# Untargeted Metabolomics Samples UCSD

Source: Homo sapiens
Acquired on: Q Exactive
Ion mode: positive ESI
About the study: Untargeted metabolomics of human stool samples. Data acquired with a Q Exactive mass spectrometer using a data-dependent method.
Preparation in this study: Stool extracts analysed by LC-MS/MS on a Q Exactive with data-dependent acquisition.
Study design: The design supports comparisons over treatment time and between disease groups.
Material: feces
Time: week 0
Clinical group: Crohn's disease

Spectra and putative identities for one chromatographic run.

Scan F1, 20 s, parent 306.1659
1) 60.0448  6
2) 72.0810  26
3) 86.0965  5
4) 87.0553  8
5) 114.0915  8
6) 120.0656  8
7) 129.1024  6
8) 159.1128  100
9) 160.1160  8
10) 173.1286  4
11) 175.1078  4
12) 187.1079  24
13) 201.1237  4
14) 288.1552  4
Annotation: Ion C12H24N3O6+, likely [M+H]+ of C12H23N3O6; structure open. Class: Carboxylic acids and derivatives. Estimated probability 0.98.
Possible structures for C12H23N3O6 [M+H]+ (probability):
25% Ser-Val-Thr, CC(C)C(NC(=O)C(N)CO)C(=O)NC(C(=O)O)C(C)O
75% not listed
Peaks:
288.1552 C12H22N3O5+ loss of H2O
201.1237 C9H17N2O3+
187.1079 C8H15N2O3+
175.1078 C7H15N2O3+
159.1128 C7H15N2O2+
129.1024 C6H13N2O+
120.0656 C4H10NO3+
114.0915 C6H12NO+
87.0553 C3H7N2O+
86.0965 C5H12N+
72.0810 C4H10N+
60.0448 C2H6NO+

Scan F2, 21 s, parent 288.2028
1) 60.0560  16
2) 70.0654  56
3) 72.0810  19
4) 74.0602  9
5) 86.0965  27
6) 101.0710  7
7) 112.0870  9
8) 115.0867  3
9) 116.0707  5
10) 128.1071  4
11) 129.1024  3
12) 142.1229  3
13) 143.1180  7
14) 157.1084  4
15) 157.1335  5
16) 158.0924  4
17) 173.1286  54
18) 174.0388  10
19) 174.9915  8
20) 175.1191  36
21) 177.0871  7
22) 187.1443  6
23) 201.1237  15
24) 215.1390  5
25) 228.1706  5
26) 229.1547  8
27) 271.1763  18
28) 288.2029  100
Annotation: Formula C12H25N5O3, ion [M+H]+. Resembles 2-(2-amino-5-carbamimidamidopentanamido)-3-methylpentanoic acid (CCC(C)C(NC(=O)C(N)CCCN=C(N)N)C(=O)O) but not peak for peak; possibly an isomer. Class: Carboxylic acids and derivatives.
Peaks:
288.2029 C12H26N5O3+ (precursor)
271.1763 C12H23N4O3+ loss of NH3
229.1547 C11H21N2O3+ loss of CH5N3
228.1706 C11H22N3O2+ loss of CH4N2O
175.1191 C6H15N4O2+
158.0924 C6H12N3O2+
157.1084 C6H13N4O+
129.1024 C6H13N2O+
116.0707 C5H10NO2+
115.0867 C5H11N2O+
112.0870 C5H10N3+
86.0965 C5H12N+
72.0810 C4H10N+
70.0654 C4H8N+

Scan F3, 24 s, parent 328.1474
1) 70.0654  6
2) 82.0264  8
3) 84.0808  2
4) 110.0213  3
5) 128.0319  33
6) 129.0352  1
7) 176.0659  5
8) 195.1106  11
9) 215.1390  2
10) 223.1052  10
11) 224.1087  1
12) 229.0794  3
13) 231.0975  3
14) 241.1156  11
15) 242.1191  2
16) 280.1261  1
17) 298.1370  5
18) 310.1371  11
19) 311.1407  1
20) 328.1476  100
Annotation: Ion C12H23N3NaO6+, likely [M+Na]+ of C12H23N3O6; structure open. Class: Polypeptides. Estimated probability 1.00.
Peaks:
328.1476 C12H23N3NaO6+ (precursor)
310.1371 C12H21N3NaO5+ loss of H2O
298.1370 C11H21N3NaO5+ loss of CH2O
241.1156 C9H18N2NaO4+ loss of C3H5NO2
231.0975 C9H15N2O5+ loss of C3H8NNaO
229.0794 C7H14N2NaO5+ loss of C5H9NO
223.1052 C9H16N2NaO3+
215.1390 C10H19N2O3+
195.1106 C8H16N2NaO2+
176.0659 C5H10N3O4+
128.0319 C3H7NNaO3+
110.0213 C3H5NNaO2+
84.0808 C5H10N+
82.0264 C2H5NNaO+
70.0654 C4H8N+

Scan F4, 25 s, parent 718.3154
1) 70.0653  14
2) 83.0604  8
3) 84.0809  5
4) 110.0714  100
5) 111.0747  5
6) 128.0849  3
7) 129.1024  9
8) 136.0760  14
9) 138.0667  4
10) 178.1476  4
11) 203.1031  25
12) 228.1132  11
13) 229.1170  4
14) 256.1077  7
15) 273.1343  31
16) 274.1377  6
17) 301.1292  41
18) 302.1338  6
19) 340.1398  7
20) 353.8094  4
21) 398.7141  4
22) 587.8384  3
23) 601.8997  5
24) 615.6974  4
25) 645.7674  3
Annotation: Level 4: C37H41F2N7O6 | [M+H]+.
Peaks:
340.1398 C17H18N5O3+
301.1292 C15H17N4O3+
256.1077 C14H14N3O2+
228.1132 C13H14N3O+
203.1031 C8H15N2O4+
129.1024 C6H13N2O+
110.0714 C5H8N3+
84.0809 C5H10N+
83.0604 C4H7N2+
70.0653 C4H8N+

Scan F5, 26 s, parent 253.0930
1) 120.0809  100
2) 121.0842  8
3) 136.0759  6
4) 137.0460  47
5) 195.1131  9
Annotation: Ion C10H13N4O4+, likely [M+H]+ of C10H12N4O4; structure open. Class: Purine nucleosides. Estimated probability 0.99.
Possible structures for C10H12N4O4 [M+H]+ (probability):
30% Deoxyinosine, O=c1[nH]cnc2c1ncn2C1CC(O)C(CO)O1
70% not listed
Peaks:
137.0460 C5H5N4O+
136.0759 C8H10NO+
120.0809 C8H10N+

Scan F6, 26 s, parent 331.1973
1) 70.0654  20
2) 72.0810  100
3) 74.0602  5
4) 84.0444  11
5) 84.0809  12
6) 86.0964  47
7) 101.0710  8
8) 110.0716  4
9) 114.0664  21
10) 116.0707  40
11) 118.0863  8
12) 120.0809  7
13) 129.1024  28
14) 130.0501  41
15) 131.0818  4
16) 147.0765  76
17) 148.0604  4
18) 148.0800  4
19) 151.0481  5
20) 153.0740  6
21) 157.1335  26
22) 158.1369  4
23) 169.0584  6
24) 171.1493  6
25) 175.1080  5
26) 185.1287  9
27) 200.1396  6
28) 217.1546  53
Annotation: Ion C14H27N4O5+, likely [M+H]+ of C14H26N4O5; structure open. Estimated probability 0.93.
Peaks:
217.1546 C10H21N2O3+
200.1396 C9H18N3O2+
185.1287 C9H17N2O2+
175.1080 C7H15N2O3+
171.1493 C9H19N2O+
157.1335 C8H17N2O+
148.0604 C5H10NO4+
147.0765 C5H11N2O3+
131.0818 C5H11N2O2+
130.0501 C5H8NO3+
129.1024 C6H13N2O+
120.0809 C8H10N+
118.0863 C5H12NO2+
116.0707 C5H10NO2+
114.0664 C4H8N3O+
101.0710 C4H9N2O+
86.0964 C5H12N+
84.0809 C5H10N+
84.0444 C4H6NO+
74.0602 C3H8NO+
72.0810 C4H10N+
70.0654 C4H8N+

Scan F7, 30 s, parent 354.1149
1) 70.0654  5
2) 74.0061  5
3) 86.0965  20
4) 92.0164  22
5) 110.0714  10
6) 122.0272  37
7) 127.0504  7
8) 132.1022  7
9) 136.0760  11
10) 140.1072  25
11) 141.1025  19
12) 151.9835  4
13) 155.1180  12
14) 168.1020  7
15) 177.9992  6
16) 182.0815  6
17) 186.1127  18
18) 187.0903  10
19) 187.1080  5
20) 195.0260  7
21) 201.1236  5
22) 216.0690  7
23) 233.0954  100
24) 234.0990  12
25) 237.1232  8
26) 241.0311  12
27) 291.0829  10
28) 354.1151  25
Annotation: Ion C12H24N3O5S2+, likely [M+H]+ of C12H23N3O5S2; structure open. Class: Carboxylic acids and derivatives. Estimated probability 0.96.
Possible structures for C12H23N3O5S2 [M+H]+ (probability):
11% CC(C)CC(NC(=O)C(N)CSSCC(N)C(=O)O)C(=O)O (in silico)
7% CCC(C)C(NC(=O)C(N)CSSCC(N)C(=O)O)C(=O)O (in silico)
82% not listed
Peaks:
354.1151 C12H24N3O5S2+ (precursor)
291.0829 C11H19N2O3S2+ loss of CH5NO2
241.0311 C6H13N2O4S2+
237.1232 C12H17N2O3+
233.0954 C9H17N2O3S+
216.0690 C9H14NO3S+
201.1236 C9H17N2O3+
195.0260 C5H11N2O2S2+
187.1080 C8H15N2O3+
187.0903 C8H15N2OS+
186.1127 C9H16NO3+
182.0815 C9H12NO3+
177.9992 C5H8NO2S2+
168.1020 C9H14NO2+
155.1180 C8H15N2O+
151.9835 C3H6NO2S2+
141.1025 C7H13N2O+
140.1072 C8H14NO+
136.0760 C8H10NO+
132.1022 C6H14NO2+
127.0504 C5H7N2O2+
122.0272 C3H8NO2S+
110.0714 C5H8N3+
92.0164 C2H6NOS+
86.0965 C5H12N+
74.0061 C2H4NS+
70.0654 C4H8N+

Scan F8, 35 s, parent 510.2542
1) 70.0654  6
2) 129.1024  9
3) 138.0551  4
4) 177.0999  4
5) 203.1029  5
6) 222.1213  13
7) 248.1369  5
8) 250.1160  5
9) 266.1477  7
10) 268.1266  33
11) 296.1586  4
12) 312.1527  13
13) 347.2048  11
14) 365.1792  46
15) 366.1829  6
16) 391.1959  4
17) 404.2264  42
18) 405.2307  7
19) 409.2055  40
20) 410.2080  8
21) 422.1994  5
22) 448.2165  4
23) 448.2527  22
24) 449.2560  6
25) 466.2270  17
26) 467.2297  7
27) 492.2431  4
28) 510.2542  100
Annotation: Ion C21H37N5NaO8+, likely [M+Na]+ of C21H37N5O8; structure open. Estimated probability 0.96.
Peaks:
510.2542 C21H37N5NaO8+ (precursor)
492.2431 C21H35N5NaO7+ loss of H2O
466.2270 C19H33N5NaO7+ loss of C2H4O
448.2527 C20H35N5NaO5+ loss of CH2O3
448.2165 C19H31N5NaO6+ loss of C2H6O2
409.2055 C17H30N4NaO6+
391.1959 C17H28N4NaO5+
365.1792 C15H26N4NaO5+
312.1527 C12H23N3NaO5+
296.1586 C12H23N3NaO4+
268.1266 C10H19N3NaO4+
266.1477 C11H21N3NaO3+
250.1160 C10H17N3NaO3+
248.1369 C11H19N3NaO2+
222.1213 C9H17N3NaO2+
203.1029 C8H15N2O4+
177.0999 C8H14N2NaO+
138.0551 C7H8NO2+
129.1024 C6H13N2O+
70.0654 C4H8N+
